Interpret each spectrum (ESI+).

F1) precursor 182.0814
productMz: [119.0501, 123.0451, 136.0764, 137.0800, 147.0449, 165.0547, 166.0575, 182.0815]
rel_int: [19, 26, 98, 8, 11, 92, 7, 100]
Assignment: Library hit: Tyrosine; C9H11NO3; [M+H]+; NC(Cc1ccc(O)cc1)C(=O)O. Belongs to Carboxylic acids and derivatives. Observed at 0.3 min.
Assigned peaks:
119.0501 = C8H7O+ (CH5NO2 lost)
123.0451 = C7H7O2+ (C2H5NO lost)
136.0764 = C8H10NO+ (CH2O2 lost)
147.0449 = C9H7O2+ (H2O + NH3 lost)
165.0547 = C9H9O3+ (NH3 lost)
182.0815 = C9H12NO3+ (precursor)

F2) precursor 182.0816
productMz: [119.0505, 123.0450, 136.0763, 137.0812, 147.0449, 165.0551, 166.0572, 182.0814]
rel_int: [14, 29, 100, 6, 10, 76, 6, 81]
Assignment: [M+H]+, C9H11NO3, NC(Cc1ccc(O)cc1)C(=O)O, Tyrosine [level 2]. Compound class: Carboxylic acids and derivatives. Observed at 0.3 min.
Assigned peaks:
119.0505 = C8H7O+ (CH5NO2 lost)
123.0450 = C7H7O2+ (C2H5NO lost)
136.0763 = C8H10NO+ (CH2O2 lost)
147.0449 = C9H7O2+ (H2O + NH3 lost)
165.0551 = C9H9O3+ (NH3 lost)
182.0814 = C9H12NO3+ (precursor)

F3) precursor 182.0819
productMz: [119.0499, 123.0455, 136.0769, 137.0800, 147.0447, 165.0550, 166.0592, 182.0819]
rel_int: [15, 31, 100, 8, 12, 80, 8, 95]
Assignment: Neutral formula C9H11NO3 ([M+H]+); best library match Tyrosine, SMILES NC(Cc1ccc(O)cc1)C(=O)O. Belongs to Organic acids and derivatives / Carboxylic acids and derivatives. Observed at 0.4 min.
Assigned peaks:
119.0499 = C8H7O+ (CH5NO2 lost)
123.0455 = C7H7O2+ (C2H5NO lost)
136.0769 = C8H10NO+ (CH2O2 lost)
147.0447 = C9H7O2+ (H2O + NH3 lost)
165.0550 = C9H9O3+ (NH3 lost)
182.0819 = C9H12NO3+ (precursor)

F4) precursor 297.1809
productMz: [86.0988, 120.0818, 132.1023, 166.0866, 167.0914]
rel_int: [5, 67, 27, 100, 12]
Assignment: Composition C15H25N2O4+; not identified further. Likely class: Carboxylic acids and derivatives. Estimated probability 0.99. Observed at 0.4 min.
Assigned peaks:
120.0818 = C8H10N+
132.1023 = C6H14NO2+
166.0866 = C9H12NO2+

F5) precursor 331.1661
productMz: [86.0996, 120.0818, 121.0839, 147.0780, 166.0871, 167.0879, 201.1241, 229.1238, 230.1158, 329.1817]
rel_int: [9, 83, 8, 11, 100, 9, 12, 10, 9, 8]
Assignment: Composition C18H23N2O4+; not identified further. Likely class: Carboxylic acids and derivatives. Estimated probability 1.00. Observed at 0.9 min.
Assigned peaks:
120.0818 = C8H10N+
166.0871 = C9H12NO2+
201.1241 = C9H17N2O3+
229.1238 = C15H17O2+

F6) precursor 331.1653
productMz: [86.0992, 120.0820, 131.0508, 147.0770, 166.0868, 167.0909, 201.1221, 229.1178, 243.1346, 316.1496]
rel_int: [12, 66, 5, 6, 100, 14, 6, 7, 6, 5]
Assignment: Composition C18H23N2O4+; not identified further. Likely class: Carboxylic acids and derivatives. Estimated probability 1.00. Observed at 1.0 min.
Assigned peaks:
120.0820 = C8H10N+
147.0770 = C5H11N2O3+
166.0868 = C9H12NO2+
243.1346 = C11H19N2O4+ (C7H4 lost)

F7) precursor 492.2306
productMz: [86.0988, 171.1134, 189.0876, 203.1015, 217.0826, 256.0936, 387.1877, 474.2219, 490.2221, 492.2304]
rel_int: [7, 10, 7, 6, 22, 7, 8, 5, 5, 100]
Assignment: Likely formula C19H33N5O10 ([M+H]+, ion C19H34N5O10+). Likely class: Polypeptides. Estimated probability 0.98. Observed at 1.7 min.
Assigned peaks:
171.1134 = C8H15N2O2+
189.0876 = C7H13N2O4+
217.0826 = C8H13N2O5+
256.0936 = C10H14N3O5+
387.1877 = C16H27N4O7+
474.2219 = C19H32N5O9+ (H2O lost)
492.2304 = C19H34N5O10+ (precursor)

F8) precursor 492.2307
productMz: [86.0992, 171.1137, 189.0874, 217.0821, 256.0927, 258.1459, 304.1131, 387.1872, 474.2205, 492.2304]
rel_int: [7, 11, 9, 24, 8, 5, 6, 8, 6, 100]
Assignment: Likely formula C19H33N5O10 ([M+H]+, ion C19H34N5O10+). Likely class: Polypeptides. Estimated probability 0.99. Observed at 1.7 min.
Assigned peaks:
171.1137 = C8H15N2O2+
189.0874 = C7H13N2O4+
217.0821 = C8H13N2O5+
256.0927 = C10H14N3O5+
258.1459 = C11H20N3O4+
387.1872 = C16H27N4O7+
474.2205 = C19H32N5O9+ (H2O lost)
492.2304 = C19H34N5O10+ (precursor)

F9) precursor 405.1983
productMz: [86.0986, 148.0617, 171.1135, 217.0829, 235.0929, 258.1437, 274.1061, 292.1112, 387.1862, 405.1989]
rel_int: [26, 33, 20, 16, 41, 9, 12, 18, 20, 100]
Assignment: Likely formula C16H28N4O8 ([M+H]+, ion C16H29N4O8+). Likely class: Polypeptides. Estimated probability 0.98. Observed at 1.7 min.
Structure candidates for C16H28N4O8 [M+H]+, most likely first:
0.27 CC(C)CC(N)C(=O)NCC(=O)NC(CO)C(=O)NC(CCC(=O)O)C(=O)O
0.06 CCC(C)C(N)C(=O)NCC(=O)NC(CO)C(=O)NC(CCC(=O)O)C(=O)O (in silico)
0.67 none of these
Assigned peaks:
148.0617 = C5H10NO4+
171.1135 = C8H15N2O2+
217.0829 = C8H13N2O5+
235.0929 = C8H15N2O6+
405.1989 = C16H29N4O8+ (precursor)

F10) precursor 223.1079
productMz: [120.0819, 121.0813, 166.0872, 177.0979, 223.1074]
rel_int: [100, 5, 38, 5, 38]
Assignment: [M+H]+, C11H14N2O3, c1ccccc1CC(NC(=O)CN)C(=O)O, Glycyl-L-phenylalanine [level 2]. Class: Carboxylic acids and derivatives. Observed at 1.7 min.
Assigned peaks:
120.0819 = C8H10N+ phenylalanine immonium
166.0872 = C9H12NO2+ (C2H3NO lost)

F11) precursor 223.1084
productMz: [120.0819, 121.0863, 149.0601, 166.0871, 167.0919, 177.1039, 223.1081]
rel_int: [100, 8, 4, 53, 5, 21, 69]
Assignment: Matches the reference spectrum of Glycyl-L-phenylalanine. Formula C11H14N2O3, ion [M+H]+, structure NCC(=O)NC(Cc1ccccc1)C(=O)O. Class: Carboxylic acids and derivatives. Observed at 1.7 min.
Assigned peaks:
120.0819 = C8H10N+ phenylalanine immonium
149.0601 = C9H9O2+ (C2H6N2O lost)
166.0871 = C9H12NO2+ (C2H3NO lost)
223.1081 = C11H15N2O3+ (precursor)

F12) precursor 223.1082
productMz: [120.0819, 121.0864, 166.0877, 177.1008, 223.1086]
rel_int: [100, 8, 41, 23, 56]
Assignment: Level 2: Glycyl-L-phenylalanine | C11H14N2O3 | [M+H]+ | C(=O)(O)C(Cc1ccccc1)NC(=O)CN. (Carboxylic acids and derivatives). Observed at 1.7 min.
Assigned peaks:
120.0819 = C8H10N+ phenylalanine immonium
166.0877 = C9H12NO2+ (C2H3NO lost)
223.1086 = C11H15N2O3+ (precursor)

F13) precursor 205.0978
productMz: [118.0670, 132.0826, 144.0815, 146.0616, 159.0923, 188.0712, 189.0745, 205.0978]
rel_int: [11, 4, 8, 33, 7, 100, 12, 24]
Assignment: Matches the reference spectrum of Tryptophan. Formula C11H12N2O2, ion [M+H]+, structure [nH]1cc(CC(N)C(=O)O)c2ccccc12. The spectrum does not separate it from O=C(O)CNCc1c[nH]c2ccccc12. Compound class: Organoheterocyclic compounds / Indoles and derivatives. Observed at 1.8 min.
Assigned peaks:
144.0815 = C10H10N+ (CH3NO2 lost)
159.0923 = C10H11N2+ (CH2O2 lost)
188.0712 = C11H10NO2+ (NH3 lost)
205.0978 = C11H13N2O2+ (precursor)

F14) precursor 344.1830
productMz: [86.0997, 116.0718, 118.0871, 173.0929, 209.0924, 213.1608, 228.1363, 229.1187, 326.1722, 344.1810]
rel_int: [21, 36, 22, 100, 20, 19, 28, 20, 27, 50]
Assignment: Likely formula C15H25N3O6 ([M+H]+, ion C15H26N3O6+). Estimated probability 0.96. Observed at 1.8 min.
Assigned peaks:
116.0718 = C5H10NO2+
118.0871 = C5H12NO2+
173.0929 = C7H13N2O3+
209.0924 = C10H13N2O3+
213.1608 = C11H21N2O2+
229.1187 = C10H17N2O4+
326.1722 = C15H24N3O5+ (H2O lost)
344.1810 = C15H26N3O6+ (precursor)

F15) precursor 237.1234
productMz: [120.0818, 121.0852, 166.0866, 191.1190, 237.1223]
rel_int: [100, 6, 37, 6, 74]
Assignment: C12H16N2O3, seen as [M+H]+. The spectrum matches Ala-phe, CC(N)C(=O)NC(Cc1ccccc1)C(=O)O (MSI level 2). Compound class: Carboxylic acids and derivatives. Observed at 1.8 min.
Assigned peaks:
120.0818 = C8H10N+ phenylalanine immonium
166.0866 = C9H12NO2+ (C3H5NO lost)
191.1190 = C11H15N2O+ (CH2O2 lost)
237.1223 = C12H17N2O3+ (precursor)

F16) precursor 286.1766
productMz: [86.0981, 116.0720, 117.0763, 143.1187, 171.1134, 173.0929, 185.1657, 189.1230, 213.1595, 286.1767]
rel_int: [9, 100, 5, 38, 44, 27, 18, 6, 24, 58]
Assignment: Likely formula C13H23N3O4 ([M+H]+, ion C13H24N3O4+). Estimated probability 0.95. Observed at 1.9 min.
Structure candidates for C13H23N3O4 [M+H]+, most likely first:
0.05 Ala-Val-Pro, CC(N)C(=O)NC(C(=O)N1CCCC1C(=O)O)C(C)C
0.05 CC(C)CC(N)C(=O)NCC(=O)N1CCCC1C(=O)O
0.04 Gly-Leu-Pro, CC(C)CC(NC(=O)CN)C(=O)N1CCCC1C(=O)O
0.86 none of these
Assigned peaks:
116.0720 = C5H10NO2+
143.1187 = C7H15N2O+
171.1134 = C8H15N2O2+
173.0929 = C7H13N2O3+
185.1657 = C10H21N2O+
213.1595 = C11H21N2O2+ (C2H3NO2 lost)
286.1767 = C13H24N3O4+ (precursor)

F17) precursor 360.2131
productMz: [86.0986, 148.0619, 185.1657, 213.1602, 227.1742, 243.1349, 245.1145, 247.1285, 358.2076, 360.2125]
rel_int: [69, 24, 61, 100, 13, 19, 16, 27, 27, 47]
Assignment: Likely formula C16H29N3O6 ([M+H]+, ion C16H30N3O6+). Estimated probability 0.98. Observed at 1.9 min.
Assigned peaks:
148.0619 = C5H10NO4+
185.1657 = C10H21N2O+
213.1602 = C11H21N2O2+
243.1349 = C11H19N2O4+
245.1145 = C10H17N2O5+
247.1285 = C10H19N2O5+

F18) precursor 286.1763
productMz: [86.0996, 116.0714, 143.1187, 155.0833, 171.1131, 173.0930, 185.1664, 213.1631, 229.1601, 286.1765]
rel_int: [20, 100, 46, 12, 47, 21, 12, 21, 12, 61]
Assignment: Likely formula C13H23N3O4 ([M+H]+, ion C13H24N3O4+). Likely class: Carboxylic acids and derivatives. Estimated probability 0.94. Observed at 1.9 min.
Structure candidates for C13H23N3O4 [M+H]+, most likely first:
0.16 Gly-Leu-Pro, CC(C)CC(NC(=O)CN)C(=O)N1CCCC1C(=O)O
0.07 Gly-Ile-Pro, CCC(C)C(NC(=O)CN)C(=O)N1CCCC1C(=O)O
0.77 none of these
Assigned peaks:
116.0714 = C5H10NO2+
143.1187 = C7H15N2O+
171.1131 = C8H15N2O2+
173.0930 = C7H13N2O3+
185.1664 = C10H21N2O+
286.1765 = C13H24N3O4+ (precursor)

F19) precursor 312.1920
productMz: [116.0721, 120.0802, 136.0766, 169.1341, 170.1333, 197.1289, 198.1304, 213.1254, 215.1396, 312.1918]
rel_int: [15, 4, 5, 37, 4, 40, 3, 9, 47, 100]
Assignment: Likely formula C15H25N3O4 ([M+H]+, ion C15H26N3O4+). Estimated probability 0.94. Observed at 1.9 min.
Structure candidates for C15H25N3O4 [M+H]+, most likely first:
0.48 Pro-Val-Pro, CC(C)C(NC(=O)C1CCCN1)C(=O)N1CCCC1C(=O)O
0.11 Val-pro-pro, CC(C)C(N)C(=O)N1CCCC1C(=O)N1CCCC1C(=O)O
0.41 none of these
Assigned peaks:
120.0802 = C8H10N+
136.0766 = C8H10NO+
169.1341 = C9H17N2O+
197.1289 = C10H17N2O2+
215.1396 = C10H19N2O3+ (C5H7NO lost)
312.1918 = C15H26N3O4+ (precursor)

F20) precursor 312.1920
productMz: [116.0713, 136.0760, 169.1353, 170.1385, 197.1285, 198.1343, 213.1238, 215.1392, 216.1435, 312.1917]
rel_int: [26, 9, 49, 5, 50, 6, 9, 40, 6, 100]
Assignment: Likely formula C15H25N3O4 ([M+H]+, ion C15H26N3O4+). Likely class: Carboxylic acids and derivatives. Estimated probability 0.94. Observed at 1.9 min.
Structure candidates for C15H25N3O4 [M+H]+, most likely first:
0.48 Pro-Val-Pro, CC(C)C(NC(=O)C1CCCN1)C(=O)N1CCCC1C(=O)O
0.11 Val-pro-pro, CC(C)C(N)C(=O)N1CCCC1C(=O)N1CCCC1C(=O)O
0.41 none of these
Assigned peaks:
116.0713 = C5H10NO2+
136.0760 = C8H10NO+
197.1285 = C10H17N2O2+
213.1238 = C10H17N2O3+ (C5H9NO lost)
215.1392 = C10H19N2O3+ (C5H7NO lost)
312.1917 = C15H26N3O4+ (precursor)

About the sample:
Organism: Mus musculus
MS platform: maXis
Study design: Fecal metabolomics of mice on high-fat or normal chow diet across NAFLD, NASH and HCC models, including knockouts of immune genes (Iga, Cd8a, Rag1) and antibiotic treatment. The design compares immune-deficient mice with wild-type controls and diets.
Genotype: Cd8a knockout
Strain: C57Bl/6
Material: feces
Health: SI, NASH, obese, CD8KO
Treatment: high-fat diet
Antibiotics: none
Extract: ethanol-water (9:1)
Time: 11 months
Method: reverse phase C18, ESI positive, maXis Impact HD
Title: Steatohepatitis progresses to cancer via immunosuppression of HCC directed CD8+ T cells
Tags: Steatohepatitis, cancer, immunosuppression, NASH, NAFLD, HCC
